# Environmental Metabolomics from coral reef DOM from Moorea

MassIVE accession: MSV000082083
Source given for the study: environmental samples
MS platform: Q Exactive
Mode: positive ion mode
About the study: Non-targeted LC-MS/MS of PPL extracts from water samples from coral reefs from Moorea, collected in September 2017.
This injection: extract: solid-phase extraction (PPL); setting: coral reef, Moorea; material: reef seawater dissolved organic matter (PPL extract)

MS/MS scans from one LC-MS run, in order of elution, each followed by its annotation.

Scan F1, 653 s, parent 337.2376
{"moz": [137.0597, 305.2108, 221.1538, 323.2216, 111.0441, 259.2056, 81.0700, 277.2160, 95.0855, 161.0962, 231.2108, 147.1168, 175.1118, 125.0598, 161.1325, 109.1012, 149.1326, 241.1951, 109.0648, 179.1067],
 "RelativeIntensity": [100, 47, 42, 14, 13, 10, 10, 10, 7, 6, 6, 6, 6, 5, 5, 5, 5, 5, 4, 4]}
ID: Composition C20H33O4+; not identified further.
Peaks: m/z 81.0700 C6H9+; m/z 95.0855 C7H11+; m/z 109.0648 C7H9O+; m/z 109.1012 C8H13+; m/z 111.0441 C6H7O2+; m/z 125.0598 C7H9O2+; m/z 137.0597 C8H9O2+; m/z 147.1168 C11H15+ (C9H18O4 lost); m/z 149.1326 C11H17+ (C9H16O4 lost); m/z 161.0962 C11H13O+ (C9H20O3 lost); m/z 161.1325 C12H17+ (C8H16O4 lost); m/z 175.1118 C12H15O+ (C8H18O3 lost); m/z 179.1067 C11H15O2+ (C9H18O2 lost); m/z 221.1538 C14H21O2+ (C6H12O2 lost); m/z 231.2108 C17H27+ (C3H6O4 lost); m/z 241.1951 C18H25+ (C2H8O4 lost); m/z 259.2056 C18H27O+ (C2H6O3 lost); m/z 277.2160 C18H29O2+ (C2H4O2 lost); m/z 305.2108 C19H29O3+ (CH4O lost); m/z 323.2216 C19H31O4+ (CH2 lost)

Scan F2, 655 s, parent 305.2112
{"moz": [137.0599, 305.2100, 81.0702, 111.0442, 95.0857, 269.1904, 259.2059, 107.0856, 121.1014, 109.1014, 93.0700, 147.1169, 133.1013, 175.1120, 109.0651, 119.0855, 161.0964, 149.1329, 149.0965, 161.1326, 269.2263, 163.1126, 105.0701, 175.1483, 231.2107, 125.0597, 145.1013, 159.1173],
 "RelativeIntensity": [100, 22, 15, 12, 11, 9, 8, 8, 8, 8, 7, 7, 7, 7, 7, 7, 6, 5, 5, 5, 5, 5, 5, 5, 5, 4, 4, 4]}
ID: Composition C19H29O3+; not identified further.
Peaks: m/z 81.0702 C6H9+; m/z 93.0700 C7H9+; m/z 95.0857 C7H11+; m/z 105.0701 C8H9+; m/z 107.0856 C8H11+ (C11H18O3 lost); m/z 109.0651 C7H9O+ (C12H20O2 lost); m/z 109.1014 C8H13+ (C11H16O3 lost); m/z 111.0442 C6H7O2+ (C13H22O lost); m/z 119.0855 C9H11+ (C10H18O3 lost); m/z 121.1014 C9H13+ (C10H16O3 lost); m/z 125.0597 C7H9O2+ (C12H20O lost); m/z 133.1013 C10H13+ (C9H16O3 lost); m/z 137.0599 C8H9O2+ (C11H20O lost); m/z 145.1013 C11H13+ (C8H16O3 lost); m/z 147.1169 C11H15+ (C8H14O3 lost); m/z 149.0965 C10H13O+ (C9H16O2 lost); m/z 149.1329 C11H17+ (C8H12O3 lost); m/z 159.1173 C12H15+ (C7H14O3 lost); m/z 161.0964 C11H13O+ (C8H16O2 lost); m/z 161.1326 C12H17+ (C7H12O3 lost); m/z 163.1126 C11H15O+ (C8H14O2 lost); m/z 175.1120 C12H15O+ (C7H14O2 lost); m/z 175.1483 C13H19+ (C6H10O3 lost); m/z 231.2107 C17H27+ (C2H2O3 lost); m/z 259.2059 C18H27O+ (CH2O2 lost); m/z 269.1904 C19H25O+ (2 H2O lost); m/z 305.2100 C19H29O3+ (precursor)

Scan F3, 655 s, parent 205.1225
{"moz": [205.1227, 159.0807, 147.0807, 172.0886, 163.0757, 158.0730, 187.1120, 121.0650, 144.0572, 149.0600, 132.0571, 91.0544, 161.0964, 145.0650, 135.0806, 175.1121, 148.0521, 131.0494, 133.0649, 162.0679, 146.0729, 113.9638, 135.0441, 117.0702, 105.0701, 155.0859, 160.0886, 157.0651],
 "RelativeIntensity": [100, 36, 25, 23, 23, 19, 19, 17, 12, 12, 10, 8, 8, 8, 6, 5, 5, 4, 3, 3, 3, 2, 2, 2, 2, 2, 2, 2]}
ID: Composition C13H17O2+; not identified further. May be an in-source fragment.
Peaks: m/z 91.0544 C7H7+ (C6H10O2 lost); m/z 105.0701 C8H9+ (C5H8O2 lost); m/z 117.0702 C9H9+ (C4H8O2 lost); m/z 121.0650 C8H9O+ (C5H8O lost); m/z 131.0494 C9H7O+ (C4H10O lost); m/z 132.0571 C9H8O+•; m/z 133.0649 C9H9O+ (C4H8O lost); m/z 135.0441 C8H7O2+ (C5H10 lost); m/z 135.0806 C9H11O+ (C4H6O lost); m/z 144.0572 C10H8O+•; m/z 145.0650 C10H9O+ (C3H8O lost); m/z 147.0807 C10H11O+ (C3H6O lost); m/z 148.0521 C9H8O2+•; m/z 149.0600 C9H9O2+ (C4H8 lost); m/z 155.0859 C12H11+ (CH6O2 lost); m/z 157.0651 C11H9O+ (C2H8O lost); m/z 158.0730 C11H10O+•; m/z 159.0807 C11H11O+ (C2H6O lost); m/z 161.0964 C11H13O+ (C2H4O lost); m/z 163.0757 C10H11O2+ (C3H6 lost); m/z 172.0886 C12H12O+•; m/z 175.1121 C12H15O+ (CH2O lost); m/z 187.1120 C13H15O+ (H2O lost); m/z 205.1227 C13H17O2+ (precursor)

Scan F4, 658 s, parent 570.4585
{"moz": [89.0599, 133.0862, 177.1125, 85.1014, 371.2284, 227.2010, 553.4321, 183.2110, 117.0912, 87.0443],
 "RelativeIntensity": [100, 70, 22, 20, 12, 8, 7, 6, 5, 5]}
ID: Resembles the [M+NH4]+ spectrum of Polidocanol (CCCCCCCCCCCCOCCOCCOCCOCCOCCOCCOCCOCCOCCO, m/z 600.4681); the precursor differs by -CH2O. So [M+NH4]+ of C29H60O9. The formula is firmer than the structure.
Peaks: m/z 85.1014 C6H13+; m/z 87.0443 C4H7O2+; m/z 89.0599 C4H9O2+; m/z 117.0912 C6H13O2+; m/z 133.0862 C6H13O3+; m/z 177.1125 C8H17O4+; m/z 183.2110 C13H27+; m/z 371.2284 C16H35O9+ (C13H29N lost); m/z 553.4321 C29H61O9+ (NH3 lost)

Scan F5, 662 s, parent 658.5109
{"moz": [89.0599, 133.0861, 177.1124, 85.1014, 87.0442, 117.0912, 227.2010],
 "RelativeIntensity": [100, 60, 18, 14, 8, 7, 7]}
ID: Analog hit: Polidocanol | CCCCCCCCCCCCOCCOCCOCCOCCOCCOCCOCCOCCOCCO | [M+NH4]+ | delta +58.0419 | +C3H6O. Ion C33H72NO11+, neutral C33H68O11. The link is tentative.
Peaks: m/z 85.1014 C6H13+; m/z 87.0442 C4H7O2+; m/z 89.0599 C4H9O2+; m/z 117.0912 C6H13O2+; m/z 133.0861 C6H13O3+; m/z 177.1124 C8H17O4+

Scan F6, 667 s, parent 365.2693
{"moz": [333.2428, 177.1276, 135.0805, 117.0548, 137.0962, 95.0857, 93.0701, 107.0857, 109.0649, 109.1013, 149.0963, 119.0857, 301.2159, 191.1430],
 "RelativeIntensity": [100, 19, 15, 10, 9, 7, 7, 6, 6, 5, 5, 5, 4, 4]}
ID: Composition C22H37O4+; not identified further.
Peaks: m/z 93.0701 C7H9+; m/z 95.0857 C7H11+; m/z 107.0857 C8H11+; m/z 109.0649 C7H9O+; m/z 109.1013 C8H13+; m/z 117.0548 C5H9O3+; m/z 119.0857 C9H11+; m/z 135.0805 C9H11O+; m/z 137.0962 C9H13O+; m/z 149.0963 C10H13O+; m/z 177.1276 C12H17O+ (C10H20O3 lost); m/z 191.1430 C13H19O+ (C9H18O3 lost); m/z 301.2159 C20H29O2+ (C2H8O2 lost); m/z 333.2428 C21H33O3+ (CH4O lost)

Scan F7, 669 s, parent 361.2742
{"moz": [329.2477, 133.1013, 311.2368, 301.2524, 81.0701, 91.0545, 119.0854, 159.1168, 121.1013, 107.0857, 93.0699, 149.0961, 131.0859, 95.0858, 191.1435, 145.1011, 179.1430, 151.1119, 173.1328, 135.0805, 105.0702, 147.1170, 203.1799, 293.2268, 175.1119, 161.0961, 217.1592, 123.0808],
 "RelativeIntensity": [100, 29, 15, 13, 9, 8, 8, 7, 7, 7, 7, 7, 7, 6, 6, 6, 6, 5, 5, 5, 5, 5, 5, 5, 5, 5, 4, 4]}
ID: Ion C23H37O3+, likely [M+H]+ of C23H36O3; structure open.
Peaks: m/z 81.0701 C6H9+; m/z 91.0545 C7H7+; m/z 93.0699 C7H9+; m/z 95.0858 C7H11+; m/z 105.0702 C8H9+; m/z 107.0857 C8H11+; m/z 119.0854 C9H11+; m/z 121.1013 C9H13+; m/z 123.0808 C8H11O+; m/z 131.0859 C10H11+; m/z 133.1013 C10H13+; m/z 135.0805 C9H11O+; m/z 145.1011 C11H13+; m/z 147.1170 C11H15+; m/z 149.0961 C10H13O+; m/z 151.1119 C10H15O+; m/z 159.1168 C12H15+; m/z 161.0961 C11H13O+; m/z 173.1328 C13H17+ (C10H20O3 lost); m/z 175.1119 C12H15O+ (C11H22O2 lost); m/z 179.1430 C12H19O+ (C11H18O2 lost); m/z 191.1435 C13H19O+ (C10H18O2 lost); m/z 203.1799 C15H23+ (C8H14O3 lost); m/z 217.1592 C15H21O+ (C8H16O2 lost); m/z 293.2268 C22H29+ (CH8O3 lost); m/z 301.2524 C21H33O+ (C2H4O2 lost); m/z 311.2368 C22H31O+ (CH6O2 lost); m/z 329.2477 C22H33O2+ (CH4O lost)

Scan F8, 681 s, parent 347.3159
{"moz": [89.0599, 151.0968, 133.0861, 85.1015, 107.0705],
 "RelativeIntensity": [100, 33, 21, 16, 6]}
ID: Composition C20H43O4+; not identified further.
Peaks: m/z 85.1015 C6H13+; m/z 107.0705 C4H11O3+; m/z 151.0968 C6H15O4+ (C14H28 lost)

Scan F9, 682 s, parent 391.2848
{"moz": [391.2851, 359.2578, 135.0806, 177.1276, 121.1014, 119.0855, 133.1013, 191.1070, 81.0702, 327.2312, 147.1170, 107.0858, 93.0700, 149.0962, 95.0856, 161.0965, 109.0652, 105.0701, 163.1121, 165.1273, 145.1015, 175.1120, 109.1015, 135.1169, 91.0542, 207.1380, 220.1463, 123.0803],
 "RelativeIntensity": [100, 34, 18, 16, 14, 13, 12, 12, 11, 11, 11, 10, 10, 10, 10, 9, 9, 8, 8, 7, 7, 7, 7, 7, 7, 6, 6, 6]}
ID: Composition C24H39O4+; not identified further.
Peaks: m/z 81.0702 C6H9+; m/z 91.0542 C7H7+; m/z 93.0700 C7H9+; m/z 95.0856 C7H11+; m/z 105.0701 C8H9+; m/z 107.0858 C8H11+; m/z 109.0652 C7H9O+; m/z 109.1015 C8H13+; m/z 119.0855 C9H11+; m/z 121.1014 C9H13+; m/z 123.0803 C8H11O+; m/z 133.1013 C10H13+; m/z 135.0806 C9H11O+; m/z 135.1169 C10H15+; m/z 145.1015 C11H13+; m/z 147.1170 C11H15+; m/z 149.0962 C10H13O+; m/z 161.0965 C11H13O+; m/z 163.1121 C11H15O+; m/z 165.1273 C11H17O+; m/z 175.1120 C12H15O+; m/z 177.1276 C12H17O+; m/z 191.1070 C12H15O2+; m/z 207.1380 C13H19O2+ (C11H20O2 lost); m/z 220.1463 C14H20O2+•; m/z 359.2578 C23H35O3+ (CH4O lost); m/z 391.2851 C24H39O4+ (precursor)

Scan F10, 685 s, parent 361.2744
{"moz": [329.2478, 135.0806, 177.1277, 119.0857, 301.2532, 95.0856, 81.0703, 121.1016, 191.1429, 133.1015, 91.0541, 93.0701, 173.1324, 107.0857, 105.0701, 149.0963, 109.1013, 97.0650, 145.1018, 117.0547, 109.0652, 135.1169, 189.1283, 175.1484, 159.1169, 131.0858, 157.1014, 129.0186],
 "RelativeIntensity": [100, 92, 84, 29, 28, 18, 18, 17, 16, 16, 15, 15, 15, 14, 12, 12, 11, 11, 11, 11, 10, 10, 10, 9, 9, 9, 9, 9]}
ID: No annotation.

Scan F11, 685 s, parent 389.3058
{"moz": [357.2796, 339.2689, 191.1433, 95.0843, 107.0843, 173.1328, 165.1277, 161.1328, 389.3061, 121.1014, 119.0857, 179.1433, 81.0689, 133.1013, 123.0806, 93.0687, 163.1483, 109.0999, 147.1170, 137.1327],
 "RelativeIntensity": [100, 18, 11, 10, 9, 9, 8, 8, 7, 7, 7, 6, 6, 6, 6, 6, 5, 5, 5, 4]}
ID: Composition C25H41O3+; not identified further.
Peaks: m/z 119.0857 C9H11+; m/z 121.1014 C9H13+; m/z 123.0806 C8H11O+; m/z 133.1013 C10H13+; m/z 137.1327 C10H17+; m/z 147.1170 C11H15+; m/z 161.1328 C12H17+; m/z 163.1483 C12H19+; m/z 165.1277 C11H17O+; m/z 173.1328 C13H17+; m/z 179.1433 C12H19O+; m/z 191.1433 C13H19O+ (C12H22O2 lost); m/z 339.2689 C24H35O+ (CH6O2 lost); m/z 357.2796 C24H37O2+ (CH4O lost); m/z 389.3061 C25H41O3+ (precursor)

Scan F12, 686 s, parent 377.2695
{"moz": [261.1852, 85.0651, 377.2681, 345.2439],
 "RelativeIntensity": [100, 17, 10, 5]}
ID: Composition C23H37O4+; not identified further.
Peaks: m/z 85.0651 C5H9O+; m/z 261.1852 C17H25O2+ (C6H12O2 lost); m/z 345.2439 C22H33O3+ (CH4O lost); m/z 377.2681 C23H37O4+ (precursor)

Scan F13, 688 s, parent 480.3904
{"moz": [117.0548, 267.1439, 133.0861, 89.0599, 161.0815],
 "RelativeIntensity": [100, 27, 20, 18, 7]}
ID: Ion C25H54NO7+, likely [M+NH4]+ of C25H50O7; structure open.
Peaks: m/z 117.0548 C5H9O3+; m/z 161.0815 C7H13O4+; m/z 267.1439 C11H23O7+
Chance of each structure for C25H50O7 [M+NH4]+: CCCCCCCCCCCCCCOCCOCCOCCOCCOCC(=O)OC (in silico): 0.22; none of these: 0.78

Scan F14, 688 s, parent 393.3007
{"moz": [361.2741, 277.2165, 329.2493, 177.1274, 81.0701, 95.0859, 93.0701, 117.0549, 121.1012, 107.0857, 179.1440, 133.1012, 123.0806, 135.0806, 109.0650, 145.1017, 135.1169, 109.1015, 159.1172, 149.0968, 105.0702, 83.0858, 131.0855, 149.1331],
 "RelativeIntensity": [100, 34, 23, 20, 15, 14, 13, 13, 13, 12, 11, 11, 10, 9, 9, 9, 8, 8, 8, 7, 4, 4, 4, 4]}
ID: Composition C24H41O4+; not identified further.
Peaks: m/z 81.0701 C6H9+; m/z 83.0858 C6H11+; m/z 93.0701 C7H9+; m/z 95.0859 C7H11+; m/z 105.0702 C8H9+; m/z 107.0857 C8H11+; m/z 109.0650 C7H9O+; m/z 109.1015 C8H13+; m/z 117.0549 C5H9O3+; m/z 121.1012 C9H13+; m/z 123.0806 C8H11O+; m/z 131.0855 C10H11+; m/z 133.1012 C10H13+; m/z 135.0806 C9H11O+; m/z 135.1169 C10H15+; m/z 145.1017 C11H13+; m/z 149.0968 C10H13O+; m/z 149.1331 C11H17+; m/z 159.1172 C12H15+; m/z 177.1274 C12H17O+; m/z 179.1440 C12H19O+; m/z 277.2165 C18H29O2+ (C6H12O2 lost); m/z 361.2741 C23H37O3+ (CH4O lost)

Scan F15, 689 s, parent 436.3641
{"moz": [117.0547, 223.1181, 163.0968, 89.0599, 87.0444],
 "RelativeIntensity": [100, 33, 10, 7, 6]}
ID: Ion C23H50NO6+, likely [M+NH4]+ of C23H46O6; structure open.
Peaks: m/z 87.0444 C4H7O2+; m/z 117.0547 C5H9O3+; m/z 163.0968 C7H15O4+; m/z 223.1181 C9H19O6+
Chance of each structure for C23H46O6 [M+NH4]+: CCCCCCCCCCCCCCOCCOCCOCCOCC(=O)OC (in silico): 0.20; none of these: 0.80

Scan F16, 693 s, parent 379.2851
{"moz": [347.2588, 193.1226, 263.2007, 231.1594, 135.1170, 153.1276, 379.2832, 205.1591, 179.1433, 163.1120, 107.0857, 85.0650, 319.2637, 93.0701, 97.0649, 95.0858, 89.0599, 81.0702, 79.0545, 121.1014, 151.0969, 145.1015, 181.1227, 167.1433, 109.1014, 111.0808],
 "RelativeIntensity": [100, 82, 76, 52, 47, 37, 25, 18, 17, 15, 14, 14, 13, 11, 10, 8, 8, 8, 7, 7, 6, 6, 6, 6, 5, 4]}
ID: Composition C23H39O4+; not identified further.
Peaks: m/z 79.0545 C6H7+; m/z 81.0702 C6H9+; m/z 85.0650 C5H9O+; m/z 93.0701 C7H9+; m/z 95.0858 C7H11+; m/z 97.0649 C6H9O+; m/z 107.0857 C8H11+; m/z 109.1014 C8H13+; m/z 111.0808 C7H11O+; m/z 121.1014 C9H13+; m/z 135.1170 C10H15+; m/z 145.1015 C11H13+; m/z 151.0969 C6H15O4+; m/z 153.1276 C10H17O+; m/z 163.1120 C11H15O+; m/z 167.1433 C11H19O+; m/z 179.1433 C12H19O+; m/z 181.1227 C11H17O2+ (C12H22O2 lost); m/z 193.1226 C12H17O2+ (C11H22O2 lost); m/z 205.1591 C14H21O+ (C9H18O3 lost); m/z 231.1594 C12H23O4+ (C11H16 lost); m/z 263.2007 C17H27O2+ (C6H12O2 lost); m/z 319.2637 C21H35O2+ (C2H4O2 lost); m/z 347.2588 C22H35O3+ (CH4O lost); m/z 379.2832 C23H39O4+ (precursor)

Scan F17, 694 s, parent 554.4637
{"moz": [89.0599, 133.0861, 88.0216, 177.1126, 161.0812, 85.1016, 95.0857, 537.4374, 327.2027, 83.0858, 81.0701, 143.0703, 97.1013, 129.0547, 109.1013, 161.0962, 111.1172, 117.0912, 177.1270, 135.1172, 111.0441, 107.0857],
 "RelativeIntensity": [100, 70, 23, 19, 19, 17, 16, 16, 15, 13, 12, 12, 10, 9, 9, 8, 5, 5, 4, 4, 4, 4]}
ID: Ion C29H64NO8+, likely [M+NH4]+ of C29H60O8; structure open.
Peaks: m/z 81.0701 C6H9+; m/z 83.0858 C6H11+; m/z 85.1016 C6H13+; m/z 95.0857 C7H11+; m/z 97.1013 C7H13+; m/z 107.0857 C8H11+; m/z 109.1013 C8H13+; m/z 111.0441 C6H7O2+; m/z 111.1172 C8H15+; m/z 117.0912 C6H13O2+; m/z 129.0547 C6H9O3+; m/z 135.1172 C10H15+; m/z 143.0703 C7H11O3+; m/z 161.0812 C7H13O4+; m/z 161.0962 C11H13O+; m/z 177.1270 C12H17O+; m/z 327.2027 C14H31O8+; m/z 537.4374 C29H61O8+ (NH3 lost)
Chance of each structure for C29H60O8 [M+NH4]+: CCCCCCCCCCCCCCCOCCOCCOCCOCCOCCOCCOCCO: 0.41; CC(C)CCCC(C)CCCC(C)CCOCCOCCOCCOCCOCCOCCOCCO: 0.04; none of these: 0.55

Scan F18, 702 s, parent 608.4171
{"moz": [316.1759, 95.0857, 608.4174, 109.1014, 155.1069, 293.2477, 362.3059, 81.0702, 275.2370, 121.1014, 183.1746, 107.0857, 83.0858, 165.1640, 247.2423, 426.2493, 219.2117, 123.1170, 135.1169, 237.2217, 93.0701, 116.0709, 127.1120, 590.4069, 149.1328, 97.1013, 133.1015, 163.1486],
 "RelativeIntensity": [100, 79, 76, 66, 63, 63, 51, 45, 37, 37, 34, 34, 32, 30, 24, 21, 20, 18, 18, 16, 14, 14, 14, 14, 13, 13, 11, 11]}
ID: Composition C34H58NO8+; not identified further.
Peaks: m/z 81.0702 C6H9+; m/z 83.0858 C6H11+; m/z 93.0701 C7H9+; m/z 95.0857 C7H11+; m/z 97.1013 C7H13+; m/z 107.0857 C8H11+; m/z 109.1014 C8H13+; m/z 116.0709 C5H10NO2+; m/z 121.1014 C9H13+; m/z 123.1170 C9H15+; m/z 127.1120 C8H15O+; m/z 133.1015 C10H13+; m/z 135.1169 C10H15+; m/z 149.1328 C11H17+; m/z 155.1069 C9H15O2+; m/z 163.1486 C12H19+; m/z 165.1640 C12H21+; m/z 183.1746 C12H23O+; m/z 219.2117 C16H27+; m/z 237.2217 C16H29O+; m/z 247.2423 C18H31+; m/z 275.2370 C19H31O+; m/z 293.2477 C19H33O2+; m/z 316.1759 C15H26NO6+; m/z 362.3059 C23H40NO2+; m/z 426.2493 C22H36NO7+ (C12H22O lost); m/z 590.4069 C34H56NO7+ (H2O lost); m/z 608.4174 C34H58NO8+ (precursor)

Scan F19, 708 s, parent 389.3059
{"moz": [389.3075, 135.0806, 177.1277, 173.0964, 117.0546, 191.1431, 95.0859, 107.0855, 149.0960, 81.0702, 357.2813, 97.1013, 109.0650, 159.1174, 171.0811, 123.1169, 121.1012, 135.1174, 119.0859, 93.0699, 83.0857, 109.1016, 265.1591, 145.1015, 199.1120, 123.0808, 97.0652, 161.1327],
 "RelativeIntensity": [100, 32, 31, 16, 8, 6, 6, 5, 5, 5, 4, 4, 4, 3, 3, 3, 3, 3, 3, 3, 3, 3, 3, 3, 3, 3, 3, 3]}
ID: Composition C25H41O3+; not identified further.
Peaks: m/z 81.0702 C6H9+; m/z 83.0857 C6H11+; m/z 93.0699 C7H9+; m/z 95.0859 C7H11+; m/z 97.0652 C6H9O+; m/z 97.1013 C7H13+; m/z 107.0855 C8H11+; m/z 109.0650 C7H9O+; m/z 109.1016 C8H13+; m/z 117.0546 C5H9O3+; m/z 119.0859 C9H11+; m/z 121.1012 C9H13+; m/z 123.0808 C8H11O+; m/z 123.1169 C9H15+; m/z 135.0806 C9H11O+; m/z 135.1174 C10H15+; m/z 145.1015 C11H13+; m/z 149.0960 C10H13O+; m/z 159.1174 C12H15+; m/z 161.1327 C12H17+; m/z 171.0811 C12H11O+; m/z 173.0964 C12H13O+; m/z 177.1277 C12H17O+; m/z 191.1431 C13H19O+ (C12H22O2 lost); m/z 199.1120 C14H15O+ (C11H26O2 lost); m/z 389.3075 C25H41O3+ (precursor)

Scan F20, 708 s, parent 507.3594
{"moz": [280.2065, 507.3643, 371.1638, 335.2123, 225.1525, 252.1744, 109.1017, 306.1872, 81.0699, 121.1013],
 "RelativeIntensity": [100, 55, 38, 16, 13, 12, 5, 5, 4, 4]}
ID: No confident match or formula.

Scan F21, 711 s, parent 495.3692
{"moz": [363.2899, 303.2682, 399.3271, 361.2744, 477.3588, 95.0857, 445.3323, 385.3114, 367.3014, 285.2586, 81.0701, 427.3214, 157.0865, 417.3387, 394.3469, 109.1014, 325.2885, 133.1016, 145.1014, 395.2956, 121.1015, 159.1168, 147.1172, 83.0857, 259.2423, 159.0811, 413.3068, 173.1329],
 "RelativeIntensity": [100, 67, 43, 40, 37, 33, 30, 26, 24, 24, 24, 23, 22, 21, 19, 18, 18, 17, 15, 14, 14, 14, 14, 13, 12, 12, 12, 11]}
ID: Composition C29H51O6+; not identified further.
Peaks: m/z 81.0701 C6H9+; m/z 83.0857 C6H11+; m/z 95.0857 C7H11+; m/z 109.1014 C8H13+; m/z 121.1015 C9H13+; m/z 133.1016 C10H13+; m/z 145.1014 C11H13+; m/z 147.1172 C11H15+; m/z 157.0865 C8H13O3+; m/z 159.0811 C11H11O+; m/z 159.1168 C12H15+; m/z 173.1329 C13H17+; m/z 259.2423 C19H31+; m/z 285.2586 C21H33+; m/z 303.2682 C21H35O+ (C8H16O5 lost); m/z 361.2744 C23H37O3+ (C6H14O3 lost); m/z 363.2899 C23H39O3+ (C6H12O3 lost); m/z 385.3114 C26H41O2+ (C3H10O4 lost); m/z 395.2956 C27H39O2+ (C2H12O4 lost); m/z 399.3271 C27H43O2+ (C2H8O4 lost); m/z 413.3068 C27H41O3+ (C2H10O3 lost); m/z 427.3214 C28H43O3+ (CH8O3 lost); m/z 445.3323 C28H45O4+ (CH6O2 lost); m/z 477.3588 C29H49O5+ (H2O lost)

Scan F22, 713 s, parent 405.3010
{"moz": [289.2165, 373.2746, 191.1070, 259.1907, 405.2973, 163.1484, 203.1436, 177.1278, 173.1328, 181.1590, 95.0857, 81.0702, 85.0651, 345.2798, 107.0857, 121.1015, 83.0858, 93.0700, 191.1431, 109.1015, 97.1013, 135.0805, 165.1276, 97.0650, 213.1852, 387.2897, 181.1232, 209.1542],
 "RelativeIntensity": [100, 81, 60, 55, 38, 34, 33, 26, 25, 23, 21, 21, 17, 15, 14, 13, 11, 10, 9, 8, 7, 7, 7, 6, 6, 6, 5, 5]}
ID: Composition C25H41O4+; not identified further.
Peaks: m/z 81.0702 C6H9+; m/z 83.0858 C6H11+; m/z 85.0651 C5H9O+; m/z 93.0700 C7H9+; m/z 95.0857 C7H11+; m/z 97.0650 C6H9O+; m/z 97.1013 C7H13+; m/z 107.0857 C8H11+; m/z 109.1015 C8H13+; m/z 121.1015 C9H13+; m/z 135.0805 C9H11O+; m/z 163.1484 C12H19+; m/z 165.1276 C11H17O+; m/z 173.1328 C13H17+; m/z 177.1278 C12H17O+; m/z 181.1232 C11H17O2+; m/z 181.1590 C12H21O+; m/z 191.1070 C12H15O2+; m/z 191.1431 C13H19O+; m/z 203.1436 C14H19O+; m/z 209.1542 C13H21O2+ (C12H20O2 lost); m/z 213.1852 C13H25O2+ (C12H16O2 lost); m/z 259.1907 C14H27O4+ (C11H14 lost); m/z 289.2165 C19H29O2+ (C6H12O2 lost); m/z 345.2798 C23H37O2+ (C2H4O2 lost); m/z 373.2746 C24H37O3+ (CH4O lost); m/z 387.2897 C25H39O3+ (H2O lost); m/z 405.2973 C25H41O4+ (precursor)
